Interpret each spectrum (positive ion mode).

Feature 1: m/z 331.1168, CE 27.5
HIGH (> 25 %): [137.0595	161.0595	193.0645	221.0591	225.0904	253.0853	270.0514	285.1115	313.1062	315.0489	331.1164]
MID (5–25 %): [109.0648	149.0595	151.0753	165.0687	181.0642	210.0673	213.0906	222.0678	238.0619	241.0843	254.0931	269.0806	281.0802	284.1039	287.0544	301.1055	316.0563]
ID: Likely formula C18H18O6 ([M+H]+, ion C18H19O6+).
Candidates for C18H18O6 [M+H]+, with the chance of each: Ficusal, COc1cc(C2Oc3c(OC)cc(C=O)cc3C2CO)ccc1O: 34%; COc1cc(O)cc(C2Oc3c(OC)cc(C=O)cc3C2CO)c1: 5%; 3,4-bis(4-hydroxy-3-methoxyphenyl)oxolan-2-one, COc1cc(C2COC(=O)C2c2ccc(O)c(OC)c2)ccc1O: 5%; other: 56%
Peak assignments: 109.0648 C7H9O+; 137.0595 C8H9O2+; 149.0595 C9H9O2+; 151.0753 C9H11O2+; 161.0595 C10H9O2+; 181.0642 C13H9O+; 193.0645 C14H9O+; 210.0673 C14H10O2+•; 213.0906 C14H13O2+; 221.0591 C15H9O2+; 225.0904 C15H13O2+; 238.0619 C15H10O3+•; 253.0853 C16H13O3+; 254.0931 C16H14O3+•; 269.0806 C16H13O4+; 270.0514 C15H10O5+•; 281.0802 C17H13O4+; 285.1115 C17H17O4+; 287.0544 C15H11O6+; 313.1062 C18H17O5+; 331.1164 C18H19O6+ (precursor)

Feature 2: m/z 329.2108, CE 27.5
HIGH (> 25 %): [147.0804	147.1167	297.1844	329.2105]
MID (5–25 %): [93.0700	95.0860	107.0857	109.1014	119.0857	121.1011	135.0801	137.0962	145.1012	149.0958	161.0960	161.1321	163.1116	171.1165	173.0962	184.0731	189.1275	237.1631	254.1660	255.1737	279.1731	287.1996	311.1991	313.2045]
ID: Ion formula C21H29O3+; adduct and structure open.
Peak assignments: 93.0700 C7H9+; 95.0860 C7H11+; 107.0857 C8H11+; 109.1014 C8H13+; 119.0857 C9H11+; 121.1011 C9H13+; 135.0801 C9H11O+; 137.0962 C9H13O+; 145.1012 C11H13+; 147.0804 C10H11O+; 147.1167 C11H15+; 149.0958 C10H13O+; 161.0960 C11H13O+; 161.1321 C12H17+; 163.1116 C11H15O+; 171.1165 C13H15+; 173.0962 C12H13O+; 189.1275 C13H17O+; 237.1631 C18H21+; 254.1660 C18H22O+•; 255.1737 C18H23O+; 287.1996 C19H27O2+; 297.1844 C20H25O2+; 329.2105 C21H29O3+ (precursor)

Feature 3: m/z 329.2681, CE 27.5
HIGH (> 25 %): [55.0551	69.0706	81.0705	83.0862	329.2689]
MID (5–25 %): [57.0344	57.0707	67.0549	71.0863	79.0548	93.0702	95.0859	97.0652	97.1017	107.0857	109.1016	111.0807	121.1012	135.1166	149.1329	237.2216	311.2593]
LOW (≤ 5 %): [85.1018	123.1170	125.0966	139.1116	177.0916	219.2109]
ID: Lipid MG 16:1 (C19H36O4, [M+H]+); chains and positions are not fixed.
Peak assignments: 55.0551 C4H7+; 57.0344 C3H5O+; 57.0707 C4H9+; 67.0549 C5H7+; 69.0706 C5H9+; 71.0863 C5H11+; 79.0548 C6H7+; 81.0705 C6H9+; 83.0862 C6H11+; 85.1018 C6H13+; 93.0702 C7H9+; 95.0859 C7H11+; 97.0652 C6H9O+; 97.1017 C7H13+; 107.0857 C8H11+; 109.1016 C8H13+; 111.0807 C7H11O+; 121.1012 C9H13+; 123.1170 C9H15+; 125.0966 C8H13O+; 135.1166 C10H15+; 139.1116 C9H15O+; 149.1329 C11H17+; 219.2109 C16H27+; 237.2216 C16H29O+; 311.2593 C19H35O3+; 329.2689 C19H37O4+ (precursor)

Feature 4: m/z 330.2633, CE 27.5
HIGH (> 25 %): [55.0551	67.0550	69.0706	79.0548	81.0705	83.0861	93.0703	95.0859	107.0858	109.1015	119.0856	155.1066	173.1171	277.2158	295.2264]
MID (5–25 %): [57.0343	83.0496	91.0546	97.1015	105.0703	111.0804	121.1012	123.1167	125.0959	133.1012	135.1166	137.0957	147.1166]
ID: Likely formula C18H32O4 ([M+NH4]+, ion C18H36NO4+).
Peak assignments: 55.0551 C4H7+; 57.0343 C3H5O+; 67.0550 C5H7+; 69.0706 C5H9+; 79.0548 C6H7+; 81.0705 C6H9+; 83.0496 C5H7O+; 83.0861 C6H11+; 91.0546 C7H7+; 93.0703 C7H9+; 95.0859 C7H11+; 97.1015 C7H13+; 105.0703 C8H9+; 107.0858 C8H11+; 109.1015 C8H13+; 111.0804 C7H11O+; 119.0856 C9H11+; 121.1012 C9H13+; 123.1167 C9H15+; 125.0959 C8H13O+; 133.1012 C10H13+; 135.1166 C10H15+; 137.0957 C9H13O+; 147.1166 C11H15+; 155.1066 C9H15O2+; 173.1171 C9H17O3+; 277.2158 C18H29O2+; 295.2264 C18H31O3+

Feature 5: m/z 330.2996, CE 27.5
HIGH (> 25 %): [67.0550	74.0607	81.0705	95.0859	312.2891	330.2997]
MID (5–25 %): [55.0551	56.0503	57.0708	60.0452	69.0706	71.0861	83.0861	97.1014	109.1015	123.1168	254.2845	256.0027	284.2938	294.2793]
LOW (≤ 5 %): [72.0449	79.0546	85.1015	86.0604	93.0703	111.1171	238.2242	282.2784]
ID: Ion formula C19H40NO3+; adduct and structure open.
Peak assignments: 55.0551 C4H7+; 56.0503 C3H6N+; 57.0708 C4H9+; 60.0452 C2H6NO+; 67.0550 C5H7+; 69.0706 C5H9+; 71.0861 C5H11+; 74.0607 C3H8NO+; 81.0705 C6H9+; 83.0861 C6H11+; 95.0859 C7H11+; 97.1014 C7H13+; 109.1015 C8H13+; 123.1168 C9H15+; 254.2845 C17H36N+; 284.2938 C18H38NO+; 294.2793 C19H36NO+; 312.2891 C19H38NO2+; 330.2997 C19H40NO3+ (precursor)

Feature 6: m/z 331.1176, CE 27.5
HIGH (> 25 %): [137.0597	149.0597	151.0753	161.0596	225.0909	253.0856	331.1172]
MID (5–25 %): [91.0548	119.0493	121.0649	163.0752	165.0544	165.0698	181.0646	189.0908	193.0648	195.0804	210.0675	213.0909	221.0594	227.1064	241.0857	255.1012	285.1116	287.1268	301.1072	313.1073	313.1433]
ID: Ion formula C18H19O6+; adduct and structure open.
Peak assignments: 91.0548 C7H7+; 119.0493 C8H7O+; 121.0649 C8H9O+; 137.0597 C8H9O2+; 149.0597 C9H9O2+; 151.0753 C9H11O2+; 161.0596 C10H9O2+; 163.0752 C10H11O2+; 165.0544 C9H9O3+; 165.0698 C13H9+; 181.0646 C13H9O+; 189.0908 C12H13O2+; 193.0648 C14H9O+; 195.0804 C14H11O+; 210.0675 C14H10O2+•; 213.0909 C14H13O2+; 221.0594 C15H9O2+; 225.0909 C15H13O2+; 227.1064 C15H15O2+; 241.0857 C15H13O3+; 253.0856 C16H13O3+; 255.1012 C16H15O3+; 285.1116 C17H17O4+; 287.1268 C17H19O4+; 301.1072 C17H17O5+; 313.1073 C18H17O5+; 331.1172 C18H19O6+ (precursor)

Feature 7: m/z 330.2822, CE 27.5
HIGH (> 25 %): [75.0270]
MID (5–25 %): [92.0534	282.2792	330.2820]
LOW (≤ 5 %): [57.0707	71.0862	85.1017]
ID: Likely formula C19H39NOS ([M+H]+, ion C19H40NOS+).
Peak assignments: 75.0270 C3H7S+; 92.0534 C3H10NS+; 282.2792 C18H36NO+; 330.2820 C19H40NOS+ (precursor)

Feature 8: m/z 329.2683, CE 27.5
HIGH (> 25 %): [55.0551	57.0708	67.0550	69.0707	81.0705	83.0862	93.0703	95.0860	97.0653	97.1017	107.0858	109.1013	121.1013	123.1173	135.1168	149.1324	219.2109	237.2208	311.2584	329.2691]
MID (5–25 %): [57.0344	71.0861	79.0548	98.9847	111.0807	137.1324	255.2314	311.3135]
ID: Lipid MG 16:1 (C19H36O4, [M+H]+); chains and positions are not fixed.
Peak assignments: 55.0551 C4H7+; 57.0344 C3H5O+; 57.0708 C4H9+; 67.0550 C5H7+; 69.0707 C5H9+; 71.0861 C5H11+; 79.0548 C6H7+; 81.0705 C6H9+; 83.0862 C6H11+; 93.0703 C7H9+; 95.0860 C7H11+; 97.0653 C6H9O+; 97.1017 C7H13+; 107.0858 C8H11+; 109.1013 C8H13+; 111.0807 C7H11O+; 121.1013 C9H13+; 123.1173 C9H15+; 135.1168 C10H15+; 137.1324 C10H17+; 149.1324 C11H17+; 219.2109 C16H27+; 237.2208 C16H29O+; 255.2314 C16H31O2+; 311.2584 C19H35O3+; 329.2691 C19H37O4+ (precursor)

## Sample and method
Source given for the study: Oryza sativa
Acquired on: Q Exactive
Title: Reference metabolome of Oryza sativa, several tissues, redundant spectra removed
